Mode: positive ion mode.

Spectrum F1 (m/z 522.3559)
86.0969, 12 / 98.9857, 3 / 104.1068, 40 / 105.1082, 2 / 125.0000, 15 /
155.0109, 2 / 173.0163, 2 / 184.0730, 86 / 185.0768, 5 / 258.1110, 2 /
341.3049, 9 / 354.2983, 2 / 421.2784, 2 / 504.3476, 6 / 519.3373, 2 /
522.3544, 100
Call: Fragments are those of a lysophosphatidylcholine. Mass fits LPC 18:1, C26H52NO7P, as [M+H]+. RT 4.5 min.
Assigned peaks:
522.3544 C26H53NO7P+ precursor
341.3049 C21H41O3+
184.0730 C5H15NO4P+
125.0000 C2H6O4P+
104.1068 C5H14NO+
86.0969 C5H12N+

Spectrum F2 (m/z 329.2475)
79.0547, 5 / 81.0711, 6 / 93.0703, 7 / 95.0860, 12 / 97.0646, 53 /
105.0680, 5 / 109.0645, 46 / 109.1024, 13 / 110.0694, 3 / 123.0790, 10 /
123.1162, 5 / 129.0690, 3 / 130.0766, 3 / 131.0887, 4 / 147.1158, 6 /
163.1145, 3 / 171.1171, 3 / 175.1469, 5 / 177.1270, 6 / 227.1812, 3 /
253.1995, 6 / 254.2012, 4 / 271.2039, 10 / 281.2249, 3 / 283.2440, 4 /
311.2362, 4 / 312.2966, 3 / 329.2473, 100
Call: C22H33O2+; most likely C22H32O2 as [M+H]+. No structure assigned. (p = 0.91). RT 4.6 min.
Possible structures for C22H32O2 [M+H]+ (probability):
CC(C=O)C1CCC2C3CCC4=CC(=O)CCC4(C)C3CCC12C 40%
CC1CC2=CC(=O)CCC2(C)C2CCC3(C)C(C=O)C(C)CC3C12 3%
not listed 57%
Assigned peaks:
329.2473 C22H33O2+ precursor
311.2362 C22H31O+ (H2O lost)
281.2249 C21H29+ (CH4O2 lost)
177.1270 C12H17O+
175.1469 C13H19+
171.1171 C13H15+
147.1158 C11H15+
129.0690 C10H9+
123.1162 C9H15+
109.0645 C7H9O+
97.0646 C6H9O+
95.0860 C7H11+
93.0703 C7H9+
79.0547 C6H7+

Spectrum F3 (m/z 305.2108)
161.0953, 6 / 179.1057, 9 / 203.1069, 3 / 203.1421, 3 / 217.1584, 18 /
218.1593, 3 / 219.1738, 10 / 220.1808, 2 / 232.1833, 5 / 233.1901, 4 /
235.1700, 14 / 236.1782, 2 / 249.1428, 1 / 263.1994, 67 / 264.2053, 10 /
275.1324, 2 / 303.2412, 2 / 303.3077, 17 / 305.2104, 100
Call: The ion is C19H29O3+. (p = 0.98). RT 4.4 min.
Assigned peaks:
305.2104 C19H29O3+ precursor
263.1994 C17H27O2+ (C2H2O lost)
233.1901 C16H25O+ (C3H4O2 lost)
219.1738 C15H23O+ (C4H6O2 lost)
217.1584 C15H21O+ (C4H8O2 lost)
203.1069 C13H15O2+
179.1057 C11H15O2+
161.0953 C11H13O+

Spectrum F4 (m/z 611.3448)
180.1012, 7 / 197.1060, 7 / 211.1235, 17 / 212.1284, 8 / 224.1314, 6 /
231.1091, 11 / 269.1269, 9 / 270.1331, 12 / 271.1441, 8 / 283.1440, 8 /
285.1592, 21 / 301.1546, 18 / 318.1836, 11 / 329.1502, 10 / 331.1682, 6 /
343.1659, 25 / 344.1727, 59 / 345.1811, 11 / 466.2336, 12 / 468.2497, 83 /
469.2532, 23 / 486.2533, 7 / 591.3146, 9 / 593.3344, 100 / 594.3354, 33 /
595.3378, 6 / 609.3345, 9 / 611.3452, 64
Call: C33H47N4O7+; most likely C33H46N4O7 as [M+H]+. No structure assigned. Class: Tetrapyrroles and derivatives. (p = 0.97). RT 2.7 min.
Assigned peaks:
611.3452 C33H47N4O7+ precursor
593.3344 C33H45N4O6+ (H2O lost)
468.2497 C26H34N3O5+
466.2336 C26H32N3O5+
345.1811 C19H25N2O4+
344.1727 C19H24N2O4+•
343.1659 C19H23N2O4+
331.1682 C23H23O2+
329.1502 C18H21N2O4+
301.1546 C17H21N2O3+
285.1592 C17H21N2O2+
283.1440 C17H19N2O2+
271.1441 C16H19N2O2+
270.1331 C13H20NO5+
231.1091 C8H15N4O4+
211.1235 C14H15N2+
180.1012 C10H14NO2+

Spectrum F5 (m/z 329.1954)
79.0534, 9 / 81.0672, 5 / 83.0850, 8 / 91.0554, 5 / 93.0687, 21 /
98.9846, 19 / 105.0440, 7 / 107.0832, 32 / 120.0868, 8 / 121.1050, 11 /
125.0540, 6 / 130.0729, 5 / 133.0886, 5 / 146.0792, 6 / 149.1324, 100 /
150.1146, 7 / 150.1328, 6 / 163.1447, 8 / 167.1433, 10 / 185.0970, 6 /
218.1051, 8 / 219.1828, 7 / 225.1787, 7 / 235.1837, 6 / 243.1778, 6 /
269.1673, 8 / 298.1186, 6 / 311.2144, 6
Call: The ion is C17H29O6+. (p = 0.94). RT 3.4 min.
Assigned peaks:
167.1433 C11H19O+
149.1324 C11H17+
83.0850 C6H11+
79.0534 C6H7+

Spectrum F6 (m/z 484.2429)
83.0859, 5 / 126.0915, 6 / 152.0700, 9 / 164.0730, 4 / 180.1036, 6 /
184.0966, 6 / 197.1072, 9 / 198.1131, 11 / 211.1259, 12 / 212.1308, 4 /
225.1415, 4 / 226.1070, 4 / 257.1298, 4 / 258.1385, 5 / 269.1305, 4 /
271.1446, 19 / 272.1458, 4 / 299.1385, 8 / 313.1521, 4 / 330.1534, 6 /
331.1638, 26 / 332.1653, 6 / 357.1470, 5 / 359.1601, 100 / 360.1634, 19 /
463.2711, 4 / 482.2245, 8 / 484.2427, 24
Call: The ion is C26H34N3O6+. May be an in-source fragment. (p = 0.98). RT 2.8 min.
Assigned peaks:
484.2427 C26H34N3O6+ precursor
359.1601 C19H23N2O5+
357.1470 C24H21O3+
331.1638 C18H23N2O4+
299.1385 C17H19N2O3+
271.1446 C16H19N2O2+
198.1131 C10H16NO3+
197.1072 C13H13N2+
184.0966 C9H14NO3+
152.0700 C8H10NO2+
126.0915 C7H12NO+
83.0859 C6H11+

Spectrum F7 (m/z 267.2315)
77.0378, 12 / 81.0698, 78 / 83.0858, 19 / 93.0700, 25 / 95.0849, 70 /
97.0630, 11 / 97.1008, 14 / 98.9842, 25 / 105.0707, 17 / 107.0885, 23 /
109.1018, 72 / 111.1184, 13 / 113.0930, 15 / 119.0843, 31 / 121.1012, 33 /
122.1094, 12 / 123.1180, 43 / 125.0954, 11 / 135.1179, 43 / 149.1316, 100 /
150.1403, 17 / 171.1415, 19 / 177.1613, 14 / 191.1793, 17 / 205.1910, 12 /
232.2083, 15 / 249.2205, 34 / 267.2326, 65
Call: The ion is C17H31O2+. Another ion of the same compound would help confirm this. (p = 0.93). RT 3.6 min.
Assigned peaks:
267.2326 C17H31O2+ precursor
249.2205 C17H29O+ (H2O lost)
191.1793 C14H23+ (C3H8O2 lost)
149.1316 C11H17+
125.0954 C8H13O+
121.1012 C9H13+
109.1018 C8H13+
97.1008 C7H13+
95.0849 C7H11+
93.0700 C7H9+
83.0858 C6H11+
81.0698 C6H9+
77.0378 C6H5+

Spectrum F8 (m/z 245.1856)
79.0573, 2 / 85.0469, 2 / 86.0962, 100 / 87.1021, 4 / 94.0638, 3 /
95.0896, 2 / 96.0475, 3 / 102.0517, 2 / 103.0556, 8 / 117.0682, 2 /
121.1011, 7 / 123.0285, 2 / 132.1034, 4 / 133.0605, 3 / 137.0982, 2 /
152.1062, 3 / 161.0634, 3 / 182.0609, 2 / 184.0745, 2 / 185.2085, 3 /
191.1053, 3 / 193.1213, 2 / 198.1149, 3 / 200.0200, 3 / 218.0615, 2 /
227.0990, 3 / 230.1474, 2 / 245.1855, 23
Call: C12H25N2O3+; most likely C12H24N2O3 as [M+H]+. No structure assigned. Class: Carboxylic acids and derivatives. (p = 0.93). RT 0.6 min.
Possible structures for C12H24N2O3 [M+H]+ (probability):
Leucylleucine, CC(C)CC(N)C(=O)NC(CC(C)C)C(=O)O 22%
H-Leu-Ile-OH, CCC(C)C(NC(=O)C(N)CC(C)C)C(=O)O 7%
2-[[(2S)-2-amino-4-methylpentanoyl]amino]hexanoic acid, CCCCC(NC(=O)C(N)CC(C)C)C(=O)O 7%
H-Ile-Leu-OH, CCC(C)C(N)C(=O)NC(CC(C)C)C(=O)O 4%
not listed 60%
Assigned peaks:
245.1855 C12H25N2O3+ precursor
121.1011 C9H13+
86.0962 C5H12N+

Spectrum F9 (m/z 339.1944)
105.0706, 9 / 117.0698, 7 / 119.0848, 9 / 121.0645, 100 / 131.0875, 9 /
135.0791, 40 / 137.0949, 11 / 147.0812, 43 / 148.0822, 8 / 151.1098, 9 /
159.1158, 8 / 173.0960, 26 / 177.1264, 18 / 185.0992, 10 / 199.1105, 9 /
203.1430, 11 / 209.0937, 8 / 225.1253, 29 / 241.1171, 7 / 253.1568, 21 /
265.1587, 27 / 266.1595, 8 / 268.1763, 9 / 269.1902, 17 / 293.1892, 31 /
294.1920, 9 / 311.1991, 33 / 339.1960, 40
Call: The ion is C22H27O3+. (p = 1.00). RT 2.9 min.
Assigned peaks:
339.1960 C22H27O3+ precursor
311.1991 C21H27O2+ (CO lost)
293.1892 C21H25O+ (CH2O2 lost)
269.1902 C19H25O+ (C3H2O2 lost)
265.1587 C19H21O+ (C3H6O2 lost)
203.1430 C14H19O+
199.1105 C14H15O+
177.1264 C12H17O+
173.0960 C12H13O+
159.1158 C12H15+
147.0812 C10H11O+
121.0645 C8H9O+
119.0848 C9H11+
117.0698 C9H9+
105.0706 C8H9+

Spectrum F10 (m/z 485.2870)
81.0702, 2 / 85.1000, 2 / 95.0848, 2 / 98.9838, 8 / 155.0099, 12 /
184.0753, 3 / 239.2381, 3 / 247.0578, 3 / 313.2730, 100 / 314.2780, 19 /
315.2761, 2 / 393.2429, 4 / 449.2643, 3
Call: [M+H]+ of LPG 16:0, C22H45O9P; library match, given at the level the spectrum supports. RT 3.8 min.
Assigned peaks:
449.2643 C22H42O7P+ (2 H2O lost)
313.2730 C19H37O3+
247.0578 C6H16O8P+
155.0099 C3H8O5P+

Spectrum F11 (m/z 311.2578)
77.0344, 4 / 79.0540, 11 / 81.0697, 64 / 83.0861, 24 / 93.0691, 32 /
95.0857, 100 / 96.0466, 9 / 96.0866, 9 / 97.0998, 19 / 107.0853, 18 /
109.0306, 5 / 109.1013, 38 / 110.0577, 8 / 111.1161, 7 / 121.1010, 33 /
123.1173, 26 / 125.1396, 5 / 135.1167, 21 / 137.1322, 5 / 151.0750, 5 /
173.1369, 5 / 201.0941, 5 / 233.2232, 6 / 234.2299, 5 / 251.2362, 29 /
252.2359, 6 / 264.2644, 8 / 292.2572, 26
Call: The ion is C19H35O3+. Class: Fatty Acyls. (p = 1.00). RT 4.9 min.
Assigned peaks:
251.2362 C17H31O+ (C2H4O2 lost)
151.0750 C9H11O2+
137.1322 C10H17+
135.1167 C10H15+
123.1173 C9H15+
121.1010 C9H13+
111.1161 C8H15+
109.1013 C8H13+
107.0853 C8H11+
95.0857 C7H11+
93.0691 C7H9+
83.0861 C6H11+
81.0697 C6H9+
79.0540 C6H7+

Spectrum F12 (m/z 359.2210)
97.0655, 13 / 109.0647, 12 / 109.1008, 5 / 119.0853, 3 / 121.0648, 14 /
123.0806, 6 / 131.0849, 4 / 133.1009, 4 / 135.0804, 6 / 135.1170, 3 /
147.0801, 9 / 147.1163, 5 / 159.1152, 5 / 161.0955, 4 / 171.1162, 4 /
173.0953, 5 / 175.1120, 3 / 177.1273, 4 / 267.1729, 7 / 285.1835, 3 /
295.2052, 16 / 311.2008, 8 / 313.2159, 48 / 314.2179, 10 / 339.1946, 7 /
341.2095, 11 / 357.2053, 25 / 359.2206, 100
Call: The ion is C22H31O4+. (p = 1.00). RT 3.0 min.
Assigned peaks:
359.2206 C22H31O4+ precursor
341.2095 C22H29O3+ (H2O lost)
313.2159 C21H29O2+ (CH2O2 lost)
311.2008 C21H27O2+ (CH4O2 lost)
295.2052 C21H27O+ (CH2O2 + H2O lost)
285.1835 C19H25O2+ (C3H6O2 lost)
267.1729 C19H23O+ (C3H8O3 lost)
177.1273 C12H17O+
175.1120 C12H15O+
173.0953 C12H13O+
171.1162 C13H15+
161.0955 C11H13O+
147.1163 C11H15+
147.0801 C10H11O+
135.1170 C10H15+
135.0804 C9H11O+
133.1009 C10H13+
131.0849 C10H11+
123.0806 C8H11O+
121.0648 C8H9O+
119.0853 C9H11+
109.1008 C8H13+
109.0647 C7H9O+
97.0655 C6H9O+

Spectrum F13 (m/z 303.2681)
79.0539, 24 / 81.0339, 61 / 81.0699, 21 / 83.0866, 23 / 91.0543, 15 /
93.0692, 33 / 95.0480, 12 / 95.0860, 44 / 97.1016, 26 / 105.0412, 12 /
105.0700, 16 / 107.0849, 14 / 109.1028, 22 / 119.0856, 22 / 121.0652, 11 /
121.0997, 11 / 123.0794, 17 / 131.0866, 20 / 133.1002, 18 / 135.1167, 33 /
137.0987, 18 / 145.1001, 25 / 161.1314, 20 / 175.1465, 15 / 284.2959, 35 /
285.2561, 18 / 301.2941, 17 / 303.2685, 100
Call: The ion is C21H35O+. (p = 0.99). RT 5.2 min.
Possible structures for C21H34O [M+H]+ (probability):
pregnan-21-al, CC12CCC3C(CCC4CCCCC43C)C1CCC2CC=O 7%
CCC1CCC2C3CCC4CCCC(=O)C4(C)C3CCC12C 6%
CCC1C(=O)CC2C3CCC4CCCCC4(C)C3CCC12C 4%
not listed 83%
Assigned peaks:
303.2685 C21H35O+ precursor
285.2561 C21H33+ (H2O lost)
161.1314 C12H17+
145.1001 C11H13+
135.1167 C10H15+
133.1002 C10H13+
123.0794 C8H11O+
121.0652 C8H9O+
119.0856 C9H11+
107.0849 C8H11+
105.0700 C8H9+
97.1016 C7H13+
95.0860 C7H11+
95.0480 C6H7O+
93.0692 C7H9+
91.0543 C7H7+
81.0699 C6H9+
81.0339 C5H5O+
79.0539 C6H7+

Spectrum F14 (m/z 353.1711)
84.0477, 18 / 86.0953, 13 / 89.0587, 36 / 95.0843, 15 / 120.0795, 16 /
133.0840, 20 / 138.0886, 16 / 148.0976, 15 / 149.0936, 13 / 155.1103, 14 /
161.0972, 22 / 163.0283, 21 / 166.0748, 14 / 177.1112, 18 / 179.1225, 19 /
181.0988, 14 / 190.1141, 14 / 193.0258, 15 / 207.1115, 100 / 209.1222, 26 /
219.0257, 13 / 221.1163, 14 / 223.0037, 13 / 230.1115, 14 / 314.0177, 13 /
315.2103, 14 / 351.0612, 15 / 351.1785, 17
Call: Not annotated. RT 2.1 min.

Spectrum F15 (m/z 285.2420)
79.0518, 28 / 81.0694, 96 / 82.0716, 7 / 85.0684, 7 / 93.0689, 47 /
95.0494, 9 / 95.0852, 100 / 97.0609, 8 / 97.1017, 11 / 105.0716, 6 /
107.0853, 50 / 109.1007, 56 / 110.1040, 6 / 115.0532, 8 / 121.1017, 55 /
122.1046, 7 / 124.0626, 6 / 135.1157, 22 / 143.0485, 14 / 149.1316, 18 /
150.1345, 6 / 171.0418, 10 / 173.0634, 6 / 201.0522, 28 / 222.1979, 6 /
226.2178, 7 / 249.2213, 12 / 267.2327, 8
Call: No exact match. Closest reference: Avocadene 1-acetate, C=CCCCCCCCCCCCC(O)CC(O)COC(C)=O ([M+H-H2O]+ 311.2581), shifted by -26.0157 (-C2H2). Ion formula C17H33O3+. The scaffold is a hypothesis. RT 3.6 min.
Assigned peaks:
149.1316 C11H17+
135.1157 C10H15+
121.1017 C9H13+
109.1007 C8H13+
107.0853 C8H11+
97.1017 C7H13+
95.0852 C7H11+
95.0494 C6H7O+
93.0689 C7H9+
81.0694 C6H9+

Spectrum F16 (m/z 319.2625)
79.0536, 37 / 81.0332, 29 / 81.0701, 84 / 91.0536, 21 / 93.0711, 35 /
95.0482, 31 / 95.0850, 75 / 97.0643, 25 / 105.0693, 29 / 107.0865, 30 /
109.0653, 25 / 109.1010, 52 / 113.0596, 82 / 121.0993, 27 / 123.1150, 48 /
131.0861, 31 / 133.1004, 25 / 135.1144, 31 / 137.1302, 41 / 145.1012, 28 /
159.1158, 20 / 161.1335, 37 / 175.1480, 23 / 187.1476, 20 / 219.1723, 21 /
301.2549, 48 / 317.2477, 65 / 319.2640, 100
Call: The ion is C21H35O2+. (p = 1.00). RT 3.7 min.
Assigned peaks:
319.2640 C21H35O2+ precursor
187.1476 C14H19+
175.1480 C13H19+
159.1158 C12H15+
145.1012 C11H13+
133.1004 C10H13+
131.0861 C10H11+
113.0596 C6H9O2+
109.1010 C8H13+
109.0653 C7H9O+
105.0693 C8H9+
97.0643 C6H9O+
95.0850 C7H11+
95.0482 C6H7O+
91.0536 C7H7+
81.0701 C6H9+
81.0332 C5H5O+
79.0536 C6H7+

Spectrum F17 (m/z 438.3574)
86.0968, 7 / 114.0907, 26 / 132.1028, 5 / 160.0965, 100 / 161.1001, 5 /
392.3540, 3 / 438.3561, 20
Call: C26H48NO4+; most likely C26H47NO4 as [M+H]+. No structure assigned. Class: Carboxylic acids and derivatives. (p = 0.86). RT 4.8 min.
Assigned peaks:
438.3561 C26H48NO4+ precursor
160.0965 C7H14NO3+
114.0907 C6H12NO+
86.0968 C5H12N+

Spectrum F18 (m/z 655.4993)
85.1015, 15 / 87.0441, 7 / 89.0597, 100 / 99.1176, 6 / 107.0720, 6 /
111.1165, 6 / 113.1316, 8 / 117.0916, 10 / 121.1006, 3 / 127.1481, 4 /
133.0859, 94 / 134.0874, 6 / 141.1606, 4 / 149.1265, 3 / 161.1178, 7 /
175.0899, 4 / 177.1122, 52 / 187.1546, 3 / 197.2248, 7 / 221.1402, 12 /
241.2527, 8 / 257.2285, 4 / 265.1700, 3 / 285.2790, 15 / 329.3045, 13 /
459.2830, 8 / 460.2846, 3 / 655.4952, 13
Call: C34H71O11+; most likely C34H70O11 as [M+H]+. No structure assigned. (p = 0.94). RT 5.1 min.
Possible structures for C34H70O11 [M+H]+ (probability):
CCCCCCCCCCCCCCOCCOCCOCCOCCOCCOCCOCCOCCOCCOCCO 47%
not listed 53%
Assigned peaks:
655.4952 C34H71O11+ precursor
329.3045 C20H41O3+
285.2790 C18H37O2+
241.2527 C16H33O+
177.1122 C8H17O4+
161.1178 C8H17O3+
133.0859 C6H13O3+
117.0916 C6H13O2+
113.1316 C8H17+
111.1165 C8H15+
99.1176 C7H15+
89.0597 C4H9O2+
87.0441 C4H7O2+
85.1015 C6H13+

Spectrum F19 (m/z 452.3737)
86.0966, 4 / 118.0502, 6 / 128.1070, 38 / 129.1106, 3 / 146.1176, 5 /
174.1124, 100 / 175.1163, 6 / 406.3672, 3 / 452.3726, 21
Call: Precursor ion composition C27H50NO4+; no structure assigned. RT 5.1 min.
Assigned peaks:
452.3726 C27H50NO4+ precursor
174.1124 C8H16NO3+
146.1176 C7H16NO2+
128.1070 C7H14NO+
118.0502 C4H8NO3+
86.0966 C5H12N+

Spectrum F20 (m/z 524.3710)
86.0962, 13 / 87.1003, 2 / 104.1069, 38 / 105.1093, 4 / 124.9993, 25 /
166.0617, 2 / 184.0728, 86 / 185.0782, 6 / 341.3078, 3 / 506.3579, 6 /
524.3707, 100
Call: [M+H]+ of LPC 18:0, C26H54NO7P (rule-based lipid annotation). The spectrum gives chain length, not branching or attachment site. RT 5.0 min.
Assigned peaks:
524.3707 C26H55NO7P+ precursor
506.3579 C26H53NO6P+ (H2O lost)
184.0728 C5H15NO4P+
124.9993 C2H6O4P+
104.1069 C5H14NO+
86.0962 C5H12N+

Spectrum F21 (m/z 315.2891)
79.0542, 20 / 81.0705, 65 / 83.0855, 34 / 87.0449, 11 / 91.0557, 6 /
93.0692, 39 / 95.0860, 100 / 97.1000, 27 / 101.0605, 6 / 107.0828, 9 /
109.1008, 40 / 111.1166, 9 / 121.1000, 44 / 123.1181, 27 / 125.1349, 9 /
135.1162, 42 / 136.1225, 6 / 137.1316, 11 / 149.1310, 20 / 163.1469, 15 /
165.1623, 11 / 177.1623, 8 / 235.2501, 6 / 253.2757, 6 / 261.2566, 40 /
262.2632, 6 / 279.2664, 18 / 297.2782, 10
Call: C19H39O3+; most likely C19H38O3 as [M+H]+. No structure assigned. (p = 0.92). RT 4.9 min.
Assigned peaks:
297.2782 C19H37O2+ (H2O lost)
261.2566 C19H33+ (3 H2O lost)
137.1316 C10H17+
135.1162 C10H15+
121.1000 C9H13+
111.1166 C8H15+
109.1008 C8H13+
101.0605 C5H9O2+
95.0860 C7H11+
93.0692 C7H9+
87.0449 C4H7O2+
83.0855 C6H11+
81.0705 C6H9+
79.0542 C6H7+

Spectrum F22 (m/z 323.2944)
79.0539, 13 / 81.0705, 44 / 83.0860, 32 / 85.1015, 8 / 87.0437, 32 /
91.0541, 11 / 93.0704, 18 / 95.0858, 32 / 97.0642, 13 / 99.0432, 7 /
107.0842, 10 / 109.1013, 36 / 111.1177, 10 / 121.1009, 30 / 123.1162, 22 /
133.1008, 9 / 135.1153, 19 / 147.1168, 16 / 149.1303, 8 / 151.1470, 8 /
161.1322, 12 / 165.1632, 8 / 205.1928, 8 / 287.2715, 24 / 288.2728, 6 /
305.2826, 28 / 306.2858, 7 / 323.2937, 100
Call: The ion is C21H39O2+. (p = 0.99). RT 5.0 min.
Assigned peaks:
323.2937 C21H39O2+ precursor
305.2826 C21H37O+ (H2O lost)
165.1632 C12H21+
161.1322 C12H17+
151.1470 C11H19+
147.1168 C11H15+
133.1008 C10H13+
123.1162 C9H15+
121.1009 C9H13+
109.1013 C8H13+
99.0432 C5H7O2+
97.0642 C6H9O+
95.0858 C7H11+
93.0704 C7H9+
91.0541 C7H7+
87.0437 C4H7O2+
85.1015 C6H13+
83.0860 C6H11+
81.0705 C6H9+
79.0539 C6H7+

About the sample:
Sample origin: Homo sapiens
Acquired on: maXis
Study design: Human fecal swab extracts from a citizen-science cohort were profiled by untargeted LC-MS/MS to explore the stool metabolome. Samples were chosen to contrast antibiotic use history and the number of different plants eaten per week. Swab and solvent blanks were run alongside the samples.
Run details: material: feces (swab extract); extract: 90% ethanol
Study: AMG 500 09202016
